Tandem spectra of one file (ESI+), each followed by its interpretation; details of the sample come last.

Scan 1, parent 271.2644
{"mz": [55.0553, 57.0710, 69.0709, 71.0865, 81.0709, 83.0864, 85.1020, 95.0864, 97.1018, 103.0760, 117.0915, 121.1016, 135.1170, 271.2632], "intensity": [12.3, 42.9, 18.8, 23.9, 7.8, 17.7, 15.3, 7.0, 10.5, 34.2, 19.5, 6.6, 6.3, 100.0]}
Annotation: C17H35O2+; most likely C17H34O2 as [M+H]+. No structure assigned. Class: Fatty Acyls. Elutes at 9.7 min.
Candidates for C17H34O2 [M+H]+, with the chance of each: Methyl hexadecanoate, CCCCCCCCCCCCCCCC(=O)OC, p=0.38; other, p=0.62
Peak formulas, by exact mass: 271.2632 = C17H35O2+ (precursor); 135.1170 = C10H15+ (loss of C7H20O2); 121.1016 = C9H13+ (loss of C8H22O2); 117.0915 = C6H13O2+ (loss of C11H22); 103.0760 = C5H11O2+ (loss of C12H24); 97.1018 = C7H13+ (loss of C10H22O2); 95.0864 = C7H11+ (loss of C10H24O2); 85.1020 = C6H13+ (loss of C11H22O2); 83.0864 = C6H11+ (loss of C11H24O2); 81.0709 = C6H9+ (loss of C11H26O2); 71.0865 = C5H11+; 69.0709 = C5H9+; 57.0710 = C4H9+; 55.0553 = C4H7+

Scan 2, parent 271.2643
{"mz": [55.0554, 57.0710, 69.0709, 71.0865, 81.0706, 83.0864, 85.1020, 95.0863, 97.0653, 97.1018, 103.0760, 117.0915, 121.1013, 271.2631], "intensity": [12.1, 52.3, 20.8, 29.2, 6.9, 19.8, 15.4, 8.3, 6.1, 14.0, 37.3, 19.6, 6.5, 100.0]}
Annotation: C17H35O2+; most likely C17H34O2 as [M+H]+. No structure assigned. Class: Fatty Acyls. Elutes at 9.7 min.
Candidates for C17H34O2 [M+H]+, with the chance of each: Methyl hexadecanoate, CCCCCCCCCCCCCCCC(=O)OC, p=0.38; other, p=0.62
Peak formulas, by exact mass: 271.2631 = C17H35O2+ (precursor); 121.1013 = C9H13+ (loss of C8H22O2); 117.0915 = C6H13O2+ (loss of C11H22); 103.0760 = C5H11O2+ (loss of C12H24); 97.1018 = C7H13+ (loss of C10H22O2); 97.0653 = C6H9O+ (loss of C11H26O); 95.0863 = C7H11+ (loss of C10H24O2); 85.1020 = C6H13+ (loss of C11H22O2); 83.0864 = C6H11+ (loss of C11H24O2); 81.0706 = C6H9+ (loss of C11H26O2); 71.0865 = C5H11+; 69.0709 = C5H9+; 57.0710 = C4H9+; 55.0554 = C4H7+

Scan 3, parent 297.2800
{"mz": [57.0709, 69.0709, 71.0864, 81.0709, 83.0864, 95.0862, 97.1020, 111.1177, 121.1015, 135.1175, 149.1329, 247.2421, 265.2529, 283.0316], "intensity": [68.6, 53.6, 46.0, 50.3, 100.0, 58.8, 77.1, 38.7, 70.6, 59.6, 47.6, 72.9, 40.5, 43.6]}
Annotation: Ion formula C19H37O2+; adduct and structure open. Class: Fatty Acyls. Elutes at 9.7 min.
Peak formulas, by exact mass: 149.1329 = C11H17+ (loss of C8H20O2); 135.1175 = C10H15+ (loss of C9H22O2); 121.1015 = C9H13+ (loss of C10H24O2); 111.1177 = C8H15+ (loss of C11H22O2); 97.1020 = C7H13+; 95.0862 = C7H11+; 83.0864 = C6H11+; 81.0709 = C6H9+; 71.0864 = C5H11+; 69.0709 = C5H9+; 57.0709 = C4H9+

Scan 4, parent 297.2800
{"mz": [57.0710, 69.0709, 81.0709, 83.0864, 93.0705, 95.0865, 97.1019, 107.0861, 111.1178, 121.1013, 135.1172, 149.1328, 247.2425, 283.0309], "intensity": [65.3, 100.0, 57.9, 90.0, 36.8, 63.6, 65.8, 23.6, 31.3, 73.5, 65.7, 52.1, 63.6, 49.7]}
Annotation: Ion formula C19H37O2+; adduct and structure open. Class: Fatty Acyls. Elutes at 9.7 min.
Peak formulas, by exact mass: 247.2425 = C18H31+ (loss of CH6O2); 149.1328 = C11H17+ (loss of C8H20O2); 135.1172 = C10H15+ (loss of C9H22O2); 121.1013 = C9H13+ (loss of C10H24O2); 111.1178 = C8H15+ (loss of C11H22O2); 107.0861 = C8H11+ (loss of C11H26O2); 97.1019 = C7H13+; 95.0865 = C7H11+; 93.0705 = C7H9+; 83.0864 = C6H11+; 81.0709 = C6H9+; 69.0709 = C5H9+; 57.0710 = C4H9+

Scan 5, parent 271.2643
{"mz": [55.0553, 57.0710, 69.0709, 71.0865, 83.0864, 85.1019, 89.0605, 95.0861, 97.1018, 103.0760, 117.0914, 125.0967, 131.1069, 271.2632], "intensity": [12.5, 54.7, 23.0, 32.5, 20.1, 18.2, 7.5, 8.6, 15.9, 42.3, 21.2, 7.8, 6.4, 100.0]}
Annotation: C17H35O2+; most likely C17H34O2 as [M+H]+. No structure assigned. Class: Fatty Acyls. Elutes at 9.8 min.
Candidates for C17H34O2 [M+H]+, with the chance of each: Methyl hexadecanoate, CCCCCCCCCCCCCCCC(=O)OC, p=0.38; other, p=0.62
Peak formulas, by exact mass: 271.2632 = C17H35O2+ (precursor); 131.1069 = C7H15O2+ (loss of C10H20); 125.0967 = C8H13O+ (loss of C9H22O); 117.0914 = C6H13O2+ (loss of C11H22); 103.0760 = C5H11O2+ (loss of C12H24); 97.1018 = C7H13+ (loss of C10H22O2); 95.0861 = C7H11+ (loss of C10H24O2); 85.1019 = C6H13+ (loss of C11H22O2); 83.0864 = C6H11+ (loss of C11H24O2); 71.0865 = C5H11+; 69.0709 = C5H9+; 57.0710 = C4H9+; 55.0553 = C4H7+

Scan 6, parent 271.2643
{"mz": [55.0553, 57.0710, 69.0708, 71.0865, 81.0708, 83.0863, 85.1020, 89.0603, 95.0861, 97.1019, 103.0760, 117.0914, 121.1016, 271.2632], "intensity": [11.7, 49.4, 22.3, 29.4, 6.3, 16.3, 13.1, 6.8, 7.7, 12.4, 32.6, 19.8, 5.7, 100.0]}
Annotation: C17H35O2+; most likely C17H34O2 as [M+H]+. No structure assigned. Class: Fatty Acyls. Elutes at 10.0 min.
Candidates for C17H34O2 [M+H]+, with the chance of each: Methyl hexadecanoate, CCCCCCCCCCCCCCCC(=O)OC, p=0.38; other, p=0.62
Peak formulas, by exact mass: 271.2632 = C17H35O2+ (precursor); 121.1016 = C9H13+ (loss of C8H22O2); 117.0914 = C6H13O2+ (loss of C11H22); 103.0760 = C5H11O2+ (loss of C12H24); 97.1019 = C7H13+ (loss of C10H22O2); 95.0861 = C7H11+ (loss of C10H24O2); 85.1020 = C6H13+ (loss of C11H22O2); 83.0863 = C6H11+ (loss of C11H24O2); 81.0708 = C6H9+ (loss of C11H26O2); 71.0865 = C5H11+; 69.0708 = C5H9+; 57.0710 = C4H9+; 55.0553 = C4H7+

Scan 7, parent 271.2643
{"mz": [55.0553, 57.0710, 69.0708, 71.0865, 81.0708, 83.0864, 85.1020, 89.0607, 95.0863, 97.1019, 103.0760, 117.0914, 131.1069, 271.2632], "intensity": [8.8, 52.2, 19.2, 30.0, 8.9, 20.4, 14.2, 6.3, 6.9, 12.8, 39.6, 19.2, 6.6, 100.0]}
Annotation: C17H35O2+; most likely C17H34O2 as [M+H]+. No structure assigned. Class: Fatty Acyls. Elutes at 9.8 min.
Candidates for C17H34O2 [M+H]+, with the chance of each: Methyl hexadecanoate, CCCCCCCCCCCCCCCC(=O)OC, p=0.38; other, p=0.62
Peak formulas, by exact mass: 271.2632 = C17H35O2+ (precursor); 131.1069 = C7H15O2+ (loss of C10H20); 117.0914 = C6H13O2+ (loss of C11H22); 103.0760 = C5H11O2+ (loss of C12H24); 97.1019 = C7H13+ (loss of C10H22O2); 95.0863 = C7H11+ (loss of C10H24O2); 85.1020 = C6H13+ (loss of C11H22O2); 83.0864 = C6H11+ (loss of C11H24O2); 81.0708 = C6H9+ (loss of C11H26O2); 71.0865 = C5H11+; 69.0708 = C5H9+; 57.0710 = C4H9+; 55.0553 = C4H7+

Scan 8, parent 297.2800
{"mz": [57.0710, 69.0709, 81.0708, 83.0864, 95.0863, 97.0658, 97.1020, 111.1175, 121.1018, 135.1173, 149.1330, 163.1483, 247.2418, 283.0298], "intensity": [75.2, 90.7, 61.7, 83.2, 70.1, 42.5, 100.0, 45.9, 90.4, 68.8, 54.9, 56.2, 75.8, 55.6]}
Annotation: Ion formula C19H37O2+; adduct and structure open. Elutes at 9.9 min.
Peak formulas, by exact mass: 163.1483 = C12H19+ (loss of C7H18O2); 149.1330 = C11H17+ (loss of C8H20O2); 135.1173 = C10H15+ (loss of C9H22O2); 121.1018 = C9H13+ (loss of C10H24O2); 111.1175 = C8H15+ (loss of C11H22O2); 97.1020 = C7H13+; 97.0658 = C6H9O+; 95.0863 = C7H11+; 83.0864 = C6H11+; 81.0708 = C6H9+; 69.0709 = C5H9+; 57.0710 = C4H9+

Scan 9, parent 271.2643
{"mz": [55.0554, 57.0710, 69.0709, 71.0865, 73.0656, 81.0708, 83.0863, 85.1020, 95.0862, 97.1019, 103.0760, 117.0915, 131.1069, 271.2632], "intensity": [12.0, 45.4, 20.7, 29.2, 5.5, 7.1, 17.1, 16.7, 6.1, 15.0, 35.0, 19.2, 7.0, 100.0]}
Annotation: C17H35O2+; most likely C17H34O2 as [M+H]+. No structure assigned. Class: Fatty Acyls. Elutes at 10.1 min.
Candidates for C17H34O2 [M+H]+, with the chance of each: Methyl hexadecanoate, CCCCCCCCCCCCCCCC(=O)OC, p=0.38; other, p=0.62
Peak formulas, by exact mass: 271.2632 = C17H35O2+ (precursor); 131.1069 = C7H15O2+ (loss of C10H20); 117.0915 = C6H13O2+ (loss of C11H22); 103.0760 = C5H11O2+ (loss of C12H24); 97.1019 = C7H13+ (loss of C10H22O2); 95.0862 = C7H11+ (loss of C10H24O2); 85.1020 = C6H13+ (loss of C11H22O2); 83.0863 = C6H11+ (loss of C11H24O2); 81.0708 = C6H9+ (loss of C11H26O2); 73.0656 = C4H9O+ (loss of C13H26O); 71.0865 = C5H11+; 69.0709 = C5H9+; 57.0710 = C4H9+; 55.0554 = C4H7+

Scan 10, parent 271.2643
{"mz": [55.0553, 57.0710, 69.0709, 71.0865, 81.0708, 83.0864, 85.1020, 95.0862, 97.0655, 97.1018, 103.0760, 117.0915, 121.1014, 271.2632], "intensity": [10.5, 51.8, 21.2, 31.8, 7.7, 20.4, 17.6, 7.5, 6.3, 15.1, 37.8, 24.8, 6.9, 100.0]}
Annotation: C17H35O2+; most likely C17H34O2 as [M+H]+. No structure assigned. Class: Fatty Acyls. Elutes at 9.9 min.
Candidates for C17H34O2 [M+H]+, with the chance of each: Methyl hexadecanoate, CCCCCCCCCCCCCCCC(=O)OC, p=0.38; other, p=0.62
Peak formulas, by exact mass: 271.2632 = C17H35O2+ (precursor); 121.1014 = C9H13+ (loss of C8H22O2); 117.0915 = C6H13O2+ (loss of C11H22); 103.0760 = C5H11O2+ (loss of C12H24); 97.1018 = C7H13+ (loss of C10H22O2); 97.0655 = C6H9O+ (loss of C11H26O); 95.0862 = C7H11+ (loss of C10H24O2); 85.1020 = C6H13+ (loss of C11H22O2); 83.0864 = C6H11+ (loss of C11H24O2); 81.0708 = C6H9+ (loss of C11H26O2); 71.0865 = C5H11+; 69.0709 = C5H9+; 57.0710 = C4H9+; 55.0553 = C4H7+

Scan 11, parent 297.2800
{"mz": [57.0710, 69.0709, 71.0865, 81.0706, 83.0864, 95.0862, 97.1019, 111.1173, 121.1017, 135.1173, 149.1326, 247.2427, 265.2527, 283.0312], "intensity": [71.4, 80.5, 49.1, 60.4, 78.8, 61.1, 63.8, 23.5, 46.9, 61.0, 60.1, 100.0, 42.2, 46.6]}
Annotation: Ion formula C19H37O2+; adduct and structure open. Class: Fatty Acyls. Elutes at 10.0 min.
Peak formulas, by exact mass: 247.2427 = C18H31+ (loss of CH6O2); 149.1326 = C11H17+ (loss of C8H20O2); 135.1173 = C10H15+ (loss of C9H22O2); 121.1017 = C9H13+ (loss of C10H24O2); 111.1173 = C8H15+ (loss of C11H22O2); 97.1019 = C7H13+; 95.0862 = C7H11+; 83.0864 = C6H11+; 81.0706 = C6H9+; 71.0865 = C5H11+; 69.0709 = C5H9+; 57.0710 = C4H9+

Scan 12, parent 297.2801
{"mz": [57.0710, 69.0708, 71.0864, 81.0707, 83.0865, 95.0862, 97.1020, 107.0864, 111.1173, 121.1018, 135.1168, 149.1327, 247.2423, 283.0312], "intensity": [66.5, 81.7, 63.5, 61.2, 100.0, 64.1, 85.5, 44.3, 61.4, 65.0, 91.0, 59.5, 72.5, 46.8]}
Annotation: Ion formula C19H37O2+; adduct and structure open. Class: Fatty Acyls. Elutes at 9.7 min.
Peak formulas, by exact mass: 149.1327 = C11H17+ (loss of C8H20O2); 135.1168 = C10H15+ (loss of C9H22O2); 121.1018 = C9H13+ (loss of C10H24O2); 111.1173 = C8H15+ (loss of C11H22O2); 107.0864 = C8H11+ (loss of C11H26O2); 97.1020 = C7H13+; 95.0862 = C7H11+; 83.0865 = C6H11+; 81.0707 = C6H9+; 71.0864 = C5H11+; 69.0708 = C5H9+; 57.0710 = C4H9+

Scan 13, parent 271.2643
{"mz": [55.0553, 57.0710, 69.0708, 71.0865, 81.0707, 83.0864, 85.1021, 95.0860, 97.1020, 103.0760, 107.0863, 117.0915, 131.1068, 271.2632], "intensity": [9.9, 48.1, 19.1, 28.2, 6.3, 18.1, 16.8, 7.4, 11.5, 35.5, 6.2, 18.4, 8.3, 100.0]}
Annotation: C17H35O2+; most likely C17H34O2 as [M+H]+. No structure assigned. Class: Fatty Acyls. Elutes at 9.7 min.
Candidates for C17H34O2 [M+H]+, with the chance of each: Methyl hexadecanoate, CCCCCCCCCCCCCCCC(=O)OC, p=0.38; other, p=0.62
Peak formulas, by exact mass: 271.2632 = C17H35O2+ (precursor); 131.1068 = C7H15O2+ (loss of C10H20); 117.0915 = C6H13O2+ (loss of C11H22); 107.0863 = C8H11+ (loss of C9H24O2); 103.0760 = C5H11O2+ (loss of C12H24); 97.1020 = C7H13+ (loss of C10H22O2); 95.0860 = C7H11+ (loss of C10H24O2); 85.1021 = C6H13+ (loss of C11H22O2); 83.0864 = C6H11+ (loss of C11H24O2); 81.0707 = C6H9+ (loss of C11H26O2); 71.0865 = C5H11+; 69.0708 = C5H9+; 57.0710 = C4H9+; 55.0553 = C4H7+

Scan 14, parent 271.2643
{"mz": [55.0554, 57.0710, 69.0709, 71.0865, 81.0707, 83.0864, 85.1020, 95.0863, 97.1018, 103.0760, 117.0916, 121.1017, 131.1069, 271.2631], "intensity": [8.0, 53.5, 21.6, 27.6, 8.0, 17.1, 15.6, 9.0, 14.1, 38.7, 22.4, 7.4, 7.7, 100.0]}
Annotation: C17H35O2+; most likely C17H34O2 as [M+H]+. No structure assigned. Class: Fatty Acyls. Elutes at 10.0 min.
Candidates for C17H34O2 [M+H]+, with the chance of each: Methyl hexadecanoate, CCCCCCCCCCCCCCCC(=O)OC, p=0.38; other, p=0.62
Peak formulas, by exact mass: 271.2631 = C17H35O2+ (precursor); 131.1069 = C7H15O2+ (loss of C10H20); 121.1017 = C9H13+ (loss of C8H22O2); 117.0916 = C6H13O2+ (loss of C11H22); 103.0760 = C5H11O2+ (loss of C12H24); 97.1018 = C7H13+ (loss of C10H22O2); 95.0863 = C7H11+ (loss of C10H24O2); 85.1020 = C6H13+ (loss of C11H22O2); 83.0864 = C6H11+ (loss of C11H24O2); 81.0707 = C6H9+ (loss of C11H26O2); 71.0865 = C5H11+; 69.0709 = C5H9+; 57.0710 = C4H9+; 55.0554 = C4H7+

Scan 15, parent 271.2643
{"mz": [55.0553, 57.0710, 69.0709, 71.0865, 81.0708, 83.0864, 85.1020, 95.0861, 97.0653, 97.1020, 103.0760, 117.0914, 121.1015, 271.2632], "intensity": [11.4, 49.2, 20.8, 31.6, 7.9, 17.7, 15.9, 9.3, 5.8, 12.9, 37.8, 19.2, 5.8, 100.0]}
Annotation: C17H35O2+; most likely C17H34O2 as [M+H]+. No structure assigned. Class: Fatty Acyls. Elutes at 9.9 min.
Candidates for C17H34O2 [M+H]+, with the chance of each: Methyl hexadecanoate, CCCCCCCCCCCCCCCC(=O)OC, p=0.38; other, p=0.62
Peak formulas, by exact mass: 271.2632 = C17H35O2+ (precursor); 121.1015 = C9H13+ (loss of C8H22O2); 117.0914 = C6H13O2+ (loss of C11H22); 103.0760 = C5H11O2+ (loss of C12H24); 97.1020 = C7H13+ (loss of C10H22O2); 97.0653 = C6H9O+ (loss of C11H26O); 95.0861 = C7H11+ (loss of C10H24O2); 85.1020 = C6H13+ (loss of C11H22O2); 83.0864 = C6H11+ (loss of C11H24O2); 81.0708 = C6H9+ (loss of C11H26O2); 71.0865 = C5H11+; 69.0709 = C5H9+; 57.0710 = C4H9+; 55.0553 = C4H7+

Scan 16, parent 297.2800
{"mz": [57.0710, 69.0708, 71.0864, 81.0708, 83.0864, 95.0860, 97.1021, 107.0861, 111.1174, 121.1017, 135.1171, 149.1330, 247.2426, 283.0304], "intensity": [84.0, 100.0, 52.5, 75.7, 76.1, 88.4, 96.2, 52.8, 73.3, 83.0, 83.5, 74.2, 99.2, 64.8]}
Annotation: Ion formula C19H37O2+; adduct and structure open. Class: Fatty Acyls. Elutes at 10.0 min.
Peak formulas, by exact mass: 247.2426 = C18H31+ (loss of CH6O2); 149.1330 = C11H17+ (loss of C8H20O2); 135.1171 = C10H15+ (loss of C9H22O2); 121.1017 = C9H13+ (loss of C10H24O2); 111.1174 = C8H15+ (loss of C11H22O2); 107.0861 = C8H11+ (loss of C11H26O2); 97.1021 = C7H13+; 95.0860 = C7H11+; 83.0864 = C6H11+; 81.0708 = C6H9+; 71.0864 = C5H11+; 69.0708 = C5H9+; 57.0710 = C4H9+

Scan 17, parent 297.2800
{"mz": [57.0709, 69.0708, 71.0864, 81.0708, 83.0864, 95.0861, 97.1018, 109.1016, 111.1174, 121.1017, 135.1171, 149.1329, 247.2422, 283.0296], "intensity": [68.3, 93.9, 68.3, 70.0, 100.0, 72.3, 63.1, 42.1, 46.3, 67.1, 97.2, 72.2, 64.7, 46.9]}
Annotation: Ion formula C19H37O2+; adduct and structure open. Elutes at 9.7 min.
Peak formulas, by exact mass: 149.1329 = C11H17+ (loss of C8H20O2); 135.1171 = C10H15+ (loss of C9H22O2); 121.1017 = C9H13+ (loss of C10H24O2); 111.1174 = C8H15+ (loss of C11H22O2); 109.1016 = C8H13+ (loss of C11H24O2); 97.1018 = C7H13+; 95.0861 = C7H11+; 83.0864 = C6H11+; 81.0708 = C6H9+; 71.0864 = C5H11+; 69.0708 = C5H9+; 57.0709 = C4H9+

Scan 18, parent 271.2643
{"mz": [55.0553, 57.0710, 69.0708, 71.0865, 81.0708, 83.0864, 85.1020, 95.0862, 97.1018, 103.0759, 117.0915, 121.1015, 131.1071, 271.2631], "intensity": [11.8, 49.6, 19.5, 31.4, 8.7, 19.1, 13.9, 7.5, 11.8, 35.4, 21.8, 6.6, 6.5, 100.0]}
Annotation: C17H35O2+; most likely C17H34O2 as [M+H]+. No structure assigned. Elutes at 10.0 min.
Candidates for C17H34O2 [M+H]+, with the chance of each: Methyl hexadecanoate, CCCCCCCCCCCCCCCC(=O)OC, p=0.38; other, p=0.62
Peak formulas, by exact mass: 271.2631 = C17H35O2+ (precursor); 131.1071 = C7H15O2+ (loss of C10H20); 121.1015 = C9H13+ (loss of C8H22O2); 117.0915 = C6H13O2+ (loss of C11H22); 103.0759 = C5H11O2+ (loss of C12H24); 97.1018 = C7H13+ (loss of C10H22O2); 95.0862 = C7H11+ (loss of C10H24O2); 85.1020 = C6H13+ (loss of C11H22O2); 83.0864 = C6H11+ (loss of C11H24O2); 81.0708 = C6H9+ (loss of C11H26O2); 71.0865 = C5H11+; 69.0708 = C5H9+; 57.0710 = C4H9+; 55.0553 = C4H7+

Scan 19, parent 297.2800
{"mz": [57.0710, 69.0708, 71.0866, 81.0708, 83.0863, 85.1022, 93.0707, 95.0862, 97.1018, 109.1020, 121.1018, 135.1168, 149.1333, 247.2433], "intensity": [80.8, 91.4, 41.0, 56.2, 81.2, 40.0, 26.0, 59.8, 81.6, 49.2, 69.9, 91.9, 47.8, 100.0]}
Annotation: Ion formula C19H37O2+; adduct and structure open. Class: Fatty Acyls. Elutes at 9.9 min.
Peak formulas, by exact mass: 247.2433 = C18H31+ (loss of CH6O2); 149.1333 = C11H17+ (loss of C8H20O2); 135.1168 = C10H15+ (loss of C9H22O2); 121.1018 = C9H13+ (loss of C10H24O2); 109.1020 = C8H13+ (loss of C11H24O2); 97.1018 = C7H13+; 95.0862 = C7H11+; 93.0707 = C7H9+; 85.1022 = C6H13+; 83.0863 = C6H11+; 81.0708 = C6H9+; 71.0866 = C5H11+; 69.0708 = C5H9+; 57.0710 = C4H9+

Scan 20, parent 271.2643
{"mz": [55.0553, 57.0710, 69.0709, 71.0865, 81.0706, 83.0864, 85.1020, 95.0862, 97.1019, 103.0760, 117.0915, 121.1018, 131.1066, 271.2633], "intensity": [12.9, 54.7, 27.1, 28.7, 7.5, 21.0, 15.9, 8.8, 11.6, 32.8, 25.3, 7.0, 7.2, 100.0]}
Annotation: C17H35O2+; most likely C17H34O2 as [M+H]+. No structure assigned. Class: Fatty Acyls. Elutes at 9.8 min.
Candidates for C17H34O2 [M+H]+, with the chance of each: Methyl hexadecanoate, CCCCCCCCCCCCCCCC(=O)OC, p=0.38; other, p=0.62
Peak formulas, by exact mass: 271.2633 = C17H35O2+ (precursor); 131.1066 = C7H15O2+ (loss of C10H20); 121.1018 = C9H13+ (loss of C8H22O2); 117.0915 = C6H13O2+ (loss of C11H22); 103.0760 = C5H11O2+ (loss of C12H24); 97.1019 = C7H13+ (loss of C10H22O2); 95.0862 = C7H11+ (loss of C10H24O2); 85.1020 = C6H13+ (loss of C11H22O2); 83.0864 = C6H11+ (loss of C11H24O2); 81.0706 = C6H9+ (loss of C11H26O2); 71.0865 = C5H11+; 69.0709 = C5H9+; 57.0710 = C4H9+; 55.0553 = C4H7+

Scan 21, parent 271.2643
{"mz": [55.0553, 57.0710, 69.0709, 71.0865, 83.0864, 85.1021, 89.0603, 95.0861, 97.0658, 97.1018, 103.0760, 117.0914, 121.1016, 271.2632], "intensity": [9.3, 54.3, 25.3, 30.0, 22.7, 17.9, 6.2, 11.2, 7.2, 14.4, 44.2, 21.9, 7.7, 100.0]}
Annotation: C17H35O2+; most likely C17H34O2 as [M+H]+. No structure assigned. Class: Fatty Acyls. Elutes at 9.9 min.
Candidates for C17H34O2 [M+H]+, with the chance of each: Methyl hexadecanoate, CCCCCCCCCCCCCCCC(=O)OC, p=0.38; other, p=0.62
Peak formulas, by exact mass: 271.2632 = C17H35O2+ (precursor); 121.1016 = C9H13+ (loss of C8H22O2); 117.0914 = C6H13O2+ (loss of C11H22); 103.0760 = C5H11O2+ (loss of C12H24); 97.1018 = C7H13+ (loss of C10H22O2); 97.0658 = C6H9O+ (loss of C11H26O); 95.0861 = C7H11+ (loss of C10H24O2); 85.1021 = C6H13+ (loss of C11H22O2); 83.0864 = C6H11+ (loss of C11H24O2); 71.0865 = C5H11+; 69.0709 = C5H9+; 57.0710 = C4H9+; 55.0553 = C4H7+

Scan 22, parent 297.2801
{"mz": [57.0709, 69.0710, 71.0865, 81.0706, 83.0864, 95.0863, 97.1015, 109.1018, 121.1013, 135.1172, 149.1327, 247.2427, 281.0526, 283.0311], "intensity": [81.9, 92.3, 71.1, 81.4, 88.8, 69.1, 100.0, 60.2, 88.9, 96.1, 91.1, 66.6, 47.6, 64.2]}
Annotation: Ion formula C19H37O2+; adduct and structure open. Class: Fatty Acyls. Elutes at 9.8 min.
Peak formulas, by exact mass: 247.2427 = C18H31+ (loss of CH6O2); 149.1327 = C11H17+ (loss of C8H20O2); 135.1172 = C10H15+ (loss of C9H22O2); 121.1013 = C9H13+ (loss of C10H24O2); 109.1018 = C8H13+ (loss of C11H24O2); 97.1015 = C7H13+; 95.0863 = C7H11+; 83.0864 = C6H11+; 81.0706 = C6H9+; 71.0865 = C5H11+; 69.0710 = C5H9+; 57.0709 = C4H9+

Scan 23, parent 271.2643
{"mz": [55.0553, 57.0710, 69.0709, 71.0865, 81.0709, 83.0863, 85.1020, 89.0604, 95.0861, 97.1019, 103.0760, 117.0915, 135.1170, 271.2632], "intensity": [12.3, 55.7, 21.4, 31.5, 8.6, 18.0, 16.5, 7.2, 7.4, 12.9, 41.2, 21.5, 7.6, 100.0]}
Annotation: C17H35O2+; most likely C17H34O2 as [M+H]+. No structure assigned. Class: Fatty Acyls. Elutes at 10.1 min.
Candidates for C17H34O2 [M+H]+, with the chance of each: Methyl hexadecanoate, CCCCCCCCCCCCCCCC(=O)OC, p=0.38; other, p=0.62
Peak formulas, by exact mass: 271.2632 = C17H35O2+ (precursor); 135.1170 = C10H15+ (loss of C7H20O2); 117.0915 = C6H13O2+ (loss of C11H22); 103.0760 = C5H11O2+ (loss of C12H24); 97.1019 = C7H13+ (loss of C10H22O2); 95.0861 = C7H11+ (loss of C10H24O2); 85.1020 = C6H13+ (loss of C11H22O2); 83.0863 = C6H11+ (loss of C11H24O2); 81.0709 = C6H9+ (loss of C11H26O2); 71.0865 = C5H11+; 69.0709 = C5H9+; 57.0710 = C4H9+; 55.0553 = C4H7+

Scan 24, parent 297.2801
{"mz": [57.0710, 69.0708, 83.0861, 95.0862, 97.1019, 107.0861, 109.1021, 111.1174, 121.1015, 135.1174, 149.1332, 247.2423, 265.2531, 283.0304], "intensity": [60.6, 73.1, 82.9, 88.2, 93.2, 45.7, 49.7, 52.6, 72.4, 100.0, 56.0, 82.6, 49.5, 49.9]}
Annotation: Ion formula C19H37O2+; adduct and structure open. Class: Fatty Acyls. Elutes at 9.8 min.
Peak formulas, by exact mass: 149.1332 = C11H17+ (loss of C8H20O2); 135.1174 = C10H15+ (loss of C9H22O2); 121.1015 = C9H13+ (loss of C10H24O2); 111.1174 = C8H15+ (loss of C11H22O2); 109.1021 = C8H13+ (loss of C11H24O2); 107.0861 = C8H11+ (loss of C11H26O2); 97.1019 = C7H13+; 95.0862 = C7H11+; 83.0861 = C6H11+; 69.0708 = C5H9+; 57.0710 = C4H9+

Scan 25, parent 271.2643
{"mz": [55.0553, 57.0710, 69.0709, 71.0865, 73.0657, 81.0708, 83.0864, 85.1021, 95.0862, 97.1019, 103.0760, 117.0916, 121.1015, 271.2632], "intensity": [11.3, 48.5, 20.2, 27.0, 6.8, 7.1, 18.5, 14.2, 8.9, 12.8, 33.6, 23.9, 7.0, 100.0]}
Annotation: C17H35O2+; most likely C17H34O2 as [M+H]+. No structure assigned. Class: Fatty Acyls. Elutes at 10.0 min.
Candidates for C17H34O2 [M+H]+, with the chance of each: Methyl hexadecanoate, CCCCCCCCCCCCCCCC(=O)OC, p=0.38; other, p=0.62
Peak formulas, by exact mass: 271.2632 = C17H35O2+ (precursor); 121.1015 = C9H13+ (loss of C8H22O2); 117.0916 = C6H13O2+ (loss of C11H22); 103.0760 = C5H11O2+ (loss of C12H24); 97.1019 = C7H13+ (loss of C10H22O2); 95.0862 = C7H11+ (loss of C10H24O2); 85.1021 = C6H13+ (loss of C11H22O2); 83.0864 = C6H11+ (loss of C11H24O2); 81.0708 = C6H9+ (loss of C11H26O2); 73.0657 = C4H9O+ (loss of C13H26O); 71.0865 = C5H11+; 69.0709 = C5H9+; 57.0710 = C4H9+; 55.0553 = C4H7+

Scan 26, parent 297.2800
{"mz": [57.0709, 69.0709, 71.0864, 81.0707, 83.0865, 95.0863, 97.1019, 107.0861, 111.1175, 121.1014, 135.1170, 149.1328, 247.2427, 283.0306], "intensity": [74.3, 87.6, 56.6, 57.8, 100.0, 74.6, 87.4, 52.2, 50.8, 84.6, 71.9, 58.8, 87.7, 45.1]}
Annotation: Ion formula C19H37O2+; adduct and structure open. Elutes at 10.1 min.
Peak formulas, by exact mass: 247.2427 = C18H31+ (loss of CH6O2); 149.1328 = C11H17+ (loss of C8H20O2); 135.1170 = C10H15+ (loss of C9H22O2); 121.1014 = C9H13+ (loss of C10H24O2); 111.1175 = C8H15+ (loss of C11H22O2); 107.0861 = C8H11+ (loss of C11H26O2); 97.1019 = C7H13+; 95.0863 = C7H11+; 83.0865 = C6H11+; 81.0707 = C6H9+; 71.0864 = C5H11+; 69.0709 = C5H9+; 57.0709 = C4H9+

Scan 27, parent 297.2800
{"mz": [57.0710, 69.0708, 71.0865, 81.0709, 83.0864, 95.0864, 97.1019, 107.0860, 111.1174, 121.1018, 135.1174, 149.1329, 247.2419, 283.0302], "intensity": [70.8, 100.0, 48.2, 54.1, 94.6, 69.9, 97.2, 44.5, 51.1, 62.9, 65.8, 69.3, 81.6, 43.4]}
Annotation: Ion formula C19H37O2+; adduct and structure open. Elutes at 9.8 min.
Peak formulas, by exact mass: 149.1329 = C11H17+ (loss of C8H20O2); 135.1174 = C10H15+ (loss of C9H22O2); 121.1018 = C9H13+ (loss of C10H24O2); 111.1174 = C8H15+ (loss of C11H22O2); 107.0860 = C8H11+ (loss of C11H26O2); 97.1019 = C7H13+; 95.0864 = C7H11+; 83.0864 = C6H11+; 81.0709 = C6H9+; 71.0865 = C5H11+; 69.0708 = C5H9+; 57.0710 = C4H9+

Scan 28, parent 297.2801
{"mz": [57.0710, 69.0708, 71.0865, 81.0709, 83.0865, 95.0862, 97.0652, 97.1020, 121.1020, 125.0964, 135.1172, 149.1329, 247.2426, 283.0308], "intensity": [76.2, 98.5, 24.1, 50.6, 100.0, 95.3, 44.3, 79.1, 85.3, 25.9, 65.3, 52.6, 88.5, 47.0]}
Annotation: Ion formula C19H37O2+; adduct and structure open. Class: Fatty Acyls. Elutes at 9.8 min.
Peak formulas, by exact mass: 247.2426 = C18H31+ (loss of CH6O2); 149.1329 = C11H17+ (loss of C8H20O2); 135.1172 = C10H15+ (loss of C9H22O2); 125.0964 = C8H13O+ (loss of C11H24O); 121.1020 = C9H13+ (loss of C10H24O2); 97.1020 = C7H13+; 97.0652 = C6H9O+; 95.0862 = C7H11+; 83.0865 = C6H11+; 81.0709 = C6H9+; 71.0865 = C5H11+; 69.0708 = C5H9+; 57.0710 = C4H9+

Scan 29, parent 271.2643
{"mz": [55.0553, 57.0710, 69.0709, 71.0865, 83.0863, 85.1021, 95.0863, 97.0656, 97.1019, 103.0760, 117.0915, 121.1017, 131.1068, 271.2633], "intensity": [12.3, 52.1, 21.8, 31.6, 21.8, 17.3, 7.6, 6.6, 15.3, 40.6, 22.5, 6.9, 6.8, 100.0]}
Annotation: C17H35O2+; most likely C17H34O2 as [M+H]+. No structure assigned. Class: Fatty Acyls. Elutes at 10.1 min.
Candidates for C17H34O2 [M+H]+, with the chance of each: Methyl hexadecanoate, CCCCCCCCCCCCCCCC(=O)OC, p=0.38; other, p=0.62
Peak formulas, by exact mass: 271.2633 = C17H35O2+ (precursor); 131.1068 = C7H15O2+ (loss of C10H20); 121.1017 = C9H13+ (loss of C8H22O2); 117.0915 = C6H13O2+ (loss of C11H22); 103.0760 = C5H11O2+ (loss of C12H24); 97.1019 = C7H13+ (loss of C10H22O2); 97.0656 = C6H9O+ (loss of C11H26O); 95.0863 = C7H11+ (loss of C10H24O2); 85.1021 = C6H13+ (loss of C11H22O2); 83.0863 = C6H11+ (loss of C11H24O2); 71.0865 = C5H11+; 69.0709 = C5H9+; 57.0710 = C4H9+; 55.0553 = C4H7+

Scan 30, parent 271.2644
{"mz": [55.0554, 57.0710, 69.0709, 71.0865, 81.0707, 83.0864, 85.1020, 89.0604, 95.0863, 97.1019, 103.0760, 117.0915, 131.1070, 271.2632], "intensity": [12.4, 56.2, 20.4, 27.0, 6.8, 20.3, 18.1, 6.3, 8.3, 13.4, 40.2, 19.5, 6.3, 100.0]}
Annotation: C17H35O2+; most likely C17H34O2 as [M+H]+. No structure assigned. Class: Fatty Acyls. Elutes at 9.8 min.
Candidates for C17H34O2 [M+H]+, with the chance of each: Methyl hexadecanoate, CCCCCCCCCCCCCCCC(=O)OC, p=0.38; other, p=0.62
Peak formulas, by exact mass: 271.2632 = C17H35O2+ (precursor); 131.1070 = C7H15O2+ (loss of C10H20); 117.0915 = C6H13O2+ (loss of C11H22); 103.0760 = C5H11O2+ (loss of C12H24); 97.1019 = C7H13+ (loss of C10H22O2); 95.0863 = C7H11+ (loss of C10H24O2); 85.1020 = C6H13+ (loss of C11H22O2); 83.0864 = C6H11+ (loss of C11H24O2); 81.0707 = C6H9+ (loss of C11H26O2); 71.0865 = C5H11+; 69.0709 = C5H9+; 57.0710 = C4H9+; 55.0554 = C4H7+

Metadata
Organism or sample type: Streptomyces coelicolor
Instrument: Diones UltiMate 3000
Preparation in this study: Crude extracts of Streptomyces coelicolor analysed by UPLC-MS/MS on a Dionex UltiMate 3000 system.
Title: Streptomyces data August 2019
